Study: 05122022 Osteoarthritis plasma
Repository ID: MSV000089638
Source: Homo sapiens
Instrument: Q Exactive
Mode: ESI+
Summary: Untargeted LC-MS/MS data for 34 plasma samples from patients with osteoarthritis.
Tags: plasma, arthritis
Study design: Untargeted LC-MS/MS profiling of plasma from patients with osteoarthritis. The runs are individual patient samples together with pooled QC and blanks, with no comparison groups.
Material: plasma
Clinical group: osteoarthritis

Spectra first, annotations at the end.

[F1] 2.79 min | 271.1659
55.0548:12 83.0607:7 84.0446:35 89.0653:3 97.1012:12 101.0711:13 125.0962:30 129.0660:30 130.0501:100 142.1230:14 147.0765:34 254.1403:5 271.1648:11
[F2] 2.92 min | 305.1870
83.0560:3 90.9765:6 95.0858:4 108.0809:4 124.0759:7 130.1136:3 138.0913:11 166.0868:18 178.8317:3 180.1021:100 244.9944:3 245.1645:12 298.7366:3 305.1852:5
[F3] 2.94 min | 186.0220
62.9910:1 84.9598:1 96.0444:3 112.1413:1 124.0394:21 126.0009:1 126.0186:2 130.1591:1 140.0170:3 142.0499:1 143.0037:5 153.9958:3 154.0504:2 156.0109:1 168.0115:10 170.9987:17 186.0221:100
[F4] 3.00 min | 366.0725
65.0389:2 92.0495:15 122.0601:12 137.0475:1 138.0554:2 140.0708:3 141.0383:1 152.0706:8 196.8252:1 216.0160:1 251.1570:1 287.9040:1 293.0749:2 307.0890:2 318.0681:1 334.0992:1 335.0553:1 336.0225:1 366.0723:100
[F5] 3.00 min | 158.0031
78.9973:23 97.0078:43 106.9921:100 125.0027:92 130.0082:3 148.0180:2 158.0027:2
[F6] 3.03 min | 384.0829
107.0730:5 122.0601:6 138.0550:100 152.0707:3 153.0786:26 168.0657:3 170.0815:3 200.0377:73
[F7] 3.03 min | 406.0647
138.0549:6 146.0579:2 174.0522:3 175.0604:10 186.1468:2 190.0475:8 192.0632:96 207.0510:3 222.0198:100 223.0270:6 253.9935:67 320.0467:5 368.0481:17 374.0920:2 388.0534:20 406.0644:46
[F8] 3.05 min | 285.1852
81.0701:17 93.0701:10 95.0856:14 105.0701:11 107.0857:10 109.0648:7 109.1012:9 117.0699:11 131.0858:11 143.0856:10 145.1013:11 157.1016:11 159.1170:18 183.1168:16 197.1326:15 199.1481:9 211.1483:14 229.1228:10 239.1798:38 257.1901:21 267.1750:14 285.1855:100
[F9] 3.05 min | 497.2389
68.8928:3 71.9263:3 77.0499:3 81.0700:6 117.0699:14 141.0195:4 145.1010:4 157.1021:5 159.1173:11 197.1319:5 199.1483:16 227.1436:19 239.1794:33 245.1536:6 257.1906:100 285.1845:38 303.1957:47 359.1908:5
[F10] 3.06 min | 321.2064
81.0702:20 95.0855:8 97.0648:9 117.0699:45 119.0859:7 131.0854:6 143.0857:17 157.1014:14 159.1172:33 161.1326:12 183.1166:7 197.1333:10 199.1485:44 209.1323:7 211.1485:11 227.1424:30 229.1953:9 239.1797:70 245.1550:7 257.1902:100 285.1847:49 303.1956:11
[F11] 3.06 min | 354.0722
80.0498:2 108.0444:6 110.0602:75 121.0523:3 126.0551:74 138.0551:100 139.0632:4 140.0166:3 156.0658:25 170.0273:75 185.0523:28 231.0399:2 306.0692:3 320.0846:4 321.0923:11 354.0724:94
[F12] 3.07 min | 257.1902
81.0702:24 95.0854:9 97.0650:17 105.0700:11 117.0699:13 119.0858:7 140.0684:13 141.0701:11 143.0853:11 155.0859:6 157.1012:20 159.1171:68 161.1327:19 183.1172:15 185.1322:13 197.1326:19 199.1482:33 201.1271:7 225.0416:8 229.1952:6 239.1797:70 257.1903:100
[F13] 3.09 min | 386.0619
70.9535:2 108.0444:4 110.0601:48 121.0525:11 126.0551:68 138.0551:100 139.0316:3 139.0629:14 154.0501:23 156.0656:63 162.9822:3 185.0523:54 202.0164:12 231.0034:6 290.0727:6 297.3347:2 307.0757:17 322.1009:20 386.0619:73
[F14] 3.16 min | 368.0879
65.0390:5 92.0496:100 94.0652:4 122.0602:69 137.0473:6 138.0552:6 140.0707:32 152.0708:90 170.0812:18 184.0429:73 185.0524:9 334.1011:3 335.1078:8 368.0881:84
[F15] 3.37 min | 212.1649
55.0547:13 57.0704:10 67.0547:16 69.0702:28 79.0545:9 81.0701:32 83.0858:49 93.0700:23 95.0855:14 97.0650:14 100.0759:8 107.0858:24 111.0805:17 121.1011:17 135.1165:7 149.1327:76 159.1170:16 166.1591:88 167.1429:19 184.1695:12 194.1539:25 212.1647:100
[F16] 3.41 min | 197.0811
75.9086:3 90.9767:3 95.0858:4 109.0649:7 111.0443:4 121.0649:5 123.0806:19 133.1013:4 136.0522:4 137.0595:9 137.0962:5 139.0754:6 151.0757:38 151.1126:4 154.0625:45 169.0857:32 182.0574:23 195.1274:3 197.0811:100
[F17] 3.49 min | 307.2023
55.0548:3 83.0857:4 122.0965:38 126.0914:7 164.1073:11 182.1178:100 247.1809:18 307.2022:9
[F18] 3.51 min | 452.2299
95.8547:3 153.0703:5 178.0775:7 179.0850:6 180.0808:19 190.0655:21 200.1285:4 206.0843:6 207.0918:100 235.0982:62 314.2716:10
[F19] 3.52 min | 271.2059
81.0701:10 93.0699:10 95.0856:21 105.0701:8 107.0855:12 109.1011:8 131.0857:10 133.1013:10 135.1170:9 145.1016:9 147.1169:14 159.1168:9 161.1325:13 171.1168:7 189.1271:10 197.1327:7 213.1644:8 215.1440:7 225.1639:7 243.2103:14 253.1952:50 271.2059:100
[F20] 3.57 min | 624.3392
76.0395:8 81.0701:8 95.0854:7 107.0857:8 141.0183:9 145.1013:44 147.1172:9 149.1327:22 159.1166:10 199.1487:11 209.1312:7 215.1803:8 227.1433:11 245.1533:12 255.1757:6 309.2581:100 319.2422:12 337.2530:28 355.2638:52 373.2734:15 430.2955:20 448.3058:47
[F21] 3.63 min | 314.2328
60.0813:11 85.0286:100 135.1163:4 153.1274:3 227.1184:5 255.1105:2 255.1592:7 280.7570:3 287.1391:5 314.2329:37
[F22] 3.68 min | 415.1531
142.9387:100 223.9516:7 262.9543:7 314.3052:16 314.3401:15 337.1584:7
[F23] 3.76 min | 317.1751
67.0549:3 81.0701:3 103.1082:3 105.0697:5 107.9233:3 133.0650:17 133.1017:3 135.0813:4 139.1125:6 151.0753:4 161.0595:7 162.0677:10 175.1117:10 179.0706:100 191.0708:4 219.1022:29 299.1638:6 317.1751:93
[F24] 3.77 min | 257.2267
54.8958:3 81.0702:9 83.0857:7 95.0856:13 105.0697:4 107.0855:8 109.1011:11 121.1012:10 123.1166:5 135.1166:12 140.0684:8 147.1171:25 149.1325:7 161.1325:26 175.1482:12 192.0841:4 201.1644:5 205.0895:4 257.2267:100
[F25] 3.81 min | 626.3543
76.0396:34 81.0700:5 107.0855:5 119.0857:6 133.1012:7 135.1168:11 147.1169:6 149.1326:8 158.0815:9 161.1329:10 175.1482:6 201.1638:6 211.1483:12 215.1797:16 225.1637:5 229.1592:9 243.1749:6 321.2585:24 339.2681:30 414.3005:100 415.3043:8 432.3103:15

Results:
F1 (271.1659): Likely formula C13H22N2O4 ([M+H]+, ion C13H23N2O4+). Confidence 0.92.
F2 (305.1870): The ion is C17H25N2O3+.
F3 (186.0220): The ion is C7H8NO3S+.
F4 (366.0725): The ion is C16H14F2N3O3S+. Class: Benzimidazoles.
Ranked candidates: Pantoprazole, COc1ccnc(CS(=O)c2nc3cc(OC(F)F)ccc3[nH]2)c1OC as [M+H-H2O]+: 0.30; COc1ccnc(CSc2nc3cc4c(cc3[nH]2)OC4(F)F)c1OC as [M+H]+ (in silico): 0.04; something else: 0.66
F5 (158.0031): No annotation.
F6 (384.0829): Neutral formula C16H15F2N3O4S ([M+H]+); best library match Pantoprazole, SMILES c1(S(=O)Cc2nccc(OC)c2OC)nc2ccc(OC(F)F)cc2[nH]1.
F7 (406.0647): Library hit: Pantoprazole; C16H15F2N3O4S; [M+Na]+; COc1ccnc(CS(=O)c2nc3ccc(OC(F)F)cc3[nH]2)c1OC.
F8 (285.1852): The ion is C19H25O2+. Confidence 1.00. May be an in-source fragment of F9.
F9 (497.2389): Likely formula C25H36O10 ([M+H]+, ion C25H37O10+). Confidence 0.85.
F10 (321.2064): Likely formula C19H28O4 ([M+H]+, ion C19H29O4+). Confidence 0.92.
F11 (354.0722): [M+H]+, C15H13F2N3O3S, COc1c(CSc2nc3ccc(OC(F)F)cc3[nH]2)[nH]ccc1=O, 4'-O-Demethyl pantoprazole sulfide [level 2]
F12 (257.1902): The ion is C18H25O+.
F13 (386.0619): Likely formula C15H13F2N3O5S ([M+H]+, ion C15H14F2N3O5S+). Confidence 0.95.
Ranked candidates for C15H13F2N3O5S [M+H]+: COc1c(CS(=O)(=O)c2nc3ccc(OC(F)F)cc3[nH]2)[nH]ccc1=O (in silico): 0.18; something else: 0.82
F14 (368.0879): Level 2: Pantoprazole sulfide | C16H15F2N3O3S | [M+H]+ | COc1ccnc(CSc2nc3cc(OC(F)F)ccc3[nH]2)c1OC
F15 (212.1649): Level 3: related to the [M+H-H2O]+ ion of Dodecanedioic acid, O=C(O)CCCCCCCCCCC(=O)O, with +HN -O (-0.9840 Da). Ion formula C12H22NO2+. The formula is firmer than the structure.
F16 (197.0811): Likely formula C10H12O4 ([M+H]+, ion C10H13O4+). Confidence 0.96.
Ranked candidates for C10H12O4 [M+H]+: 2,6-dimethoxy-3,5-dimethylcyclohexa-2,5-diene-1,4-dione, COC1=C(C)C(=O)C(C)=C(OC)C1=O: 0.07; Aurantiogliocladin, COC1=C(OC)C(=O)C(C)=C(C)C1=O: 0.05; 4,5-dimethoxy-3,6-dimethylcyclohexa-3,5-diene-1,2-dione, COC1=C(C)C(=O)C(=O)C(C)=C1OC: 0.04; something else: 0.84
F17 (307.2023): Tentative composition C17H27N2O3+. Confidence 0.51.
F18 (452.2299): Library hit: Valeryl-4-hydroxyvalsartan; C24H29N5O4; [M+H]+; CC(O)CCC(=O)N(Cc1ccc(-c2ccccc2-c2nn[nH]n2)cc1)C(C(=O)O)C(C)C.
F19 (271.2059): The ion is C19H27O+.
F20 (624.3392): Likely formula C32H49NO11 ([M+H]+, ion C32H50NO11+). Class: Steroids and steroid derivatives.
F21 (314.2328): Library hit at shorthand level: CAR 10:1 | C17H32NO4 | [M]+.
F22 (415.1531): Not annotated.
F23 (317.1751): Likely formula C19H24O4 ([M+H]+, ion C19H25O4+). Confidence 0.84.
F24 (257.2267): The ion is C19H29+. Confidence 1.00.
Ranked candidates: Androstane-3,17-diol, CC12CCC3C(CCC4CC(O)CCC43C)C1CCC2O as [M+H-2H2O]+: 0.16; CC12CCCC1C1CC=C3CC(O)CCC3(C)C1CC2 as [M+H-H2O]+: 0.09; CC12CCCC=C1CCC1C2CCC2(C)C(O)CCC12 as [M+H-H2O]+: 0.09; something else: 0.66
F25 (626.3543): Likely formula C32H51NO11 ([M+H]+, ion C32H52NO11+). Confidence 0.97.
Ranked candidates for C32H51NO11 [M+H]+: Glycochenodeoxycholic acid 3-glucuronide, CC(CCC(=O)NCC(=O)O)C1CCC2C3C(O)CC4CC(OC5OC(C(=O)O)C(O)C(O)C5O)CCC4(C)C3CCC12C: 0.17; CC(CCC(=O)NCC(=O)O)C1CCC2C3CCC4CC(OC5OC(C(=O)O)C(O)C(O)C5O)CCC4(C)C3CC(O)C12C (in silico): 0.12; something else: 0.71
